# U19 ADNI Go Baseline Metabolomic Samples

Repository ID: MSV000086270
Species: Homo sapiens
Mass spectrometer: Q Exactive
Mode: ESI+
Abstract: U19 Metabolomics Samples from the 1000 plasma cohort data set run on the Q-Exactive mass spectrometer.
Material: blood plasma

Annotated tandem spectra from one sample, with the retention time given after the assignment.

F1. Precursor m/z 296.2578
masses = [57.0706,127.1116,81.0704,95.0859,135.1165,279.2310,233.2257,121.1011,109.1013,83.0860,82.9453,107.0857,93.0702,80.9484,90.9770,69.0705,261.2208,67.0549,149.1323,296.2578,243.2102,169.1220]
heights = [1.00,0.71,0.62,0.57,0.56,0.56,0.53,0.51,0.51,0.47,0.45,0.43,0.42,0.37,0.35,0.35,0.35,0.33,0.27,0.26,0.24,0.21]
Ion formula C18H34NO2+; adduct and structure open. Elutes at 4.1 min.
Fragment ions: m/z 57.0706 C4H9+; m/z 67.0549 C5H7+; m/z 69.0705 C5H9+; m/z 81.0704 C6H9+; m/z 83.0860 C6H11+; m/z 93.0702 C7H9+; m/z 95.0859 C7H11+; m/z 107.0857 C8H11+; m/z 109.1013 C8H13+; m/z 121.1011 C9H13+; m/z 127.1116 C8H15O+; m/z 135.1165 C10H15+; m/z 149.1323 C11H17+; m/z 169.1220 C10H17O2+; m/z 233.2257 C17H29+ (loss of CH5NO2); m/z 243.2102 C18H27+ (loss of 2 H2O + NH3); m/z 261.2208 C18H29O+ (loss of H2O + NH3); m/z 279.2310 C18H31O2+ (loss of NH3); m/z 296.2578 precursor

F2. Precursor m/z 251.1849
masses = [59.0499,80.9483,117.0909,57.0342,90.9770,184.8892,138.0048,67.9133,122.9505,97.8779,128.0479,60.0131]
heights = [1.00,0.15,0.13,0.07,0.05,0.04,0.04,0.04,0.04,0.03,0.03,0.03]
Likely formula C12H26O5 ([M+H]+, ion C12H27O5+). Likely class: Organooxygen compounds. Elutes at 2.7 min.
Fragment ions: m/z 57.0342 C3H5O+; m/z 59.0499 C3H7O+; m/z 117.0909 C6H13O2+
Chance of each structure for C12H26O5 [M+H]+: Tetrapropylene glycol, CC(O)COC(C)COC(C)COC(C)CO, p=0.52; CC(O)COC(C)COCC(C)OCC(C)O, p=0.05; 1-[2-[2-(2-hydroxypropoxy)propoxy]propoxy]propan-2-ol, CC(O)COCC(C)OCC(C)OCC(C)O, p=0.05; CC(O)COCC(C)OC(C)COCC(C)O, p=0.05; not listed, p=0.33

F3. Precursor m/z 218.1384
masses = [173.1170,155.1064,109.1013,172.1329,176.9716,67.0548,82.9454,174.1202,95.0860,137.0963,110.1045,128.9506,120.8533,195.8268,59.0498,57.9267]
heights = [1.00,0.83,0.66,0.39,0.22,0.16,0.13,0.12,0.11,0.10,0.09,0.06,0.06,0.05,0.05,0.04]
Ion formula C10H20NO4+; adduct and structure open. Elutes at 2.2 min.
Fragment ions: m/z 59.0498 C3H7O+; m/z 67.0548 C5H7+; m/z 95.0860 C7H11+; m/z 109.1013 C8H13+; m/z 137.0963 C9H13O+ (loss of CH7NO3); m/z 155.1064 C9H15O2+ (loss of CH5NO2); m/z 172.1329 C9H18NO2+ (loss of CH2O2); m/z 173.1170 C9H17O3+ (loss of CH3NO)

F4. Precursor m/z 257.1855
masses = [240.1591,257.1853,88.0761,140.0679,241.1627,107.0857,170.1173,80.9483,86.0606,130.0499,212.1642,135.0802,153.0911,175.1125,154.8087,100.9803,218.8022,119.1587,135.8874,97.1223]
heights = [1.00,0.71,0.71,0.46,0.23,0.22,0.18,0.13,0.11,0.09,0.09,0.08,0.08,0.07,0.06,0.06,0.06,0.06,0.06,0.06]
Ion formula C13H25N2O3+; adduct and structure open. Elutes at 2.6 min.
Fragment ions: m/z 86.0606 C4H8NO+; m/z 88.0761 C4H10NO+; m/z 107.0857 C8H11+; m/z 130.0499 C5H8NO3+; m/z 135.0802 C9H11O+; m/z 153.0911 C9H13O2+; m/z 170.1173 C9H16NO2+ (loss of C4H9NO); m/z 175.1125 C12H15O+ (loss of CH10N2O2); m/z 212.1642 C12H22NO2+ (loss of CH3NO); m/z 240.1591 C13H22NO3+ (loss of NH3); m/z 257.1853 precursor

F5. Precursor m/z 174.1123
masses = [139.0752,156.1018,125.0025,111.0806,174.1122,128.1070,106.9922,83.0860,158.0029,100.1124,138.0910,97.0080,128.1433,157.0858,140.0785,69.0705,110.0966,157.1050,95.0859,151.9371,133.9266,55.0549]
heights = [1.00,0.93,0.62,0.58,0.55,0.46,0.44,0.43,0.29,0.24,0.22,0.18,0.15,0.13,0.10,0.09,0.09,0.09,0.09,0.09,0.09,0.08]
Ion formula C8H16NO3+; adduct and structure open. Elutes at 1.7 min.
Fragment ions: m/z 55.0549 C4H7+; m/z 69.0705 C5H9+; m/z 83.0860 C6H11+ (loss of C2H5NO3); m/z 95.0859 C7H11+ (loss of CH5NO3); m/z 100.1124 C6H14N+ (loss of C2H2O3); m/z 110.0966 C7H12N+ (loss of CH2O2 + H2O); m/z 111.0806 C7H11O+ (loss of CH5NO2); m/z 128.1070 C7H14NO+ (loss of CH2O2); m/z 138.0910 C8H12NO+ (loss of 2 H2O); m/z 139.0752 C8H11O2+ (loss of H2O + NH3); m/z 156.1018 C8H14NO2+ (loss of H2O); m/z 157.0858 C8H13O3+ (loss of NH3); m/z 174.1122 precursor
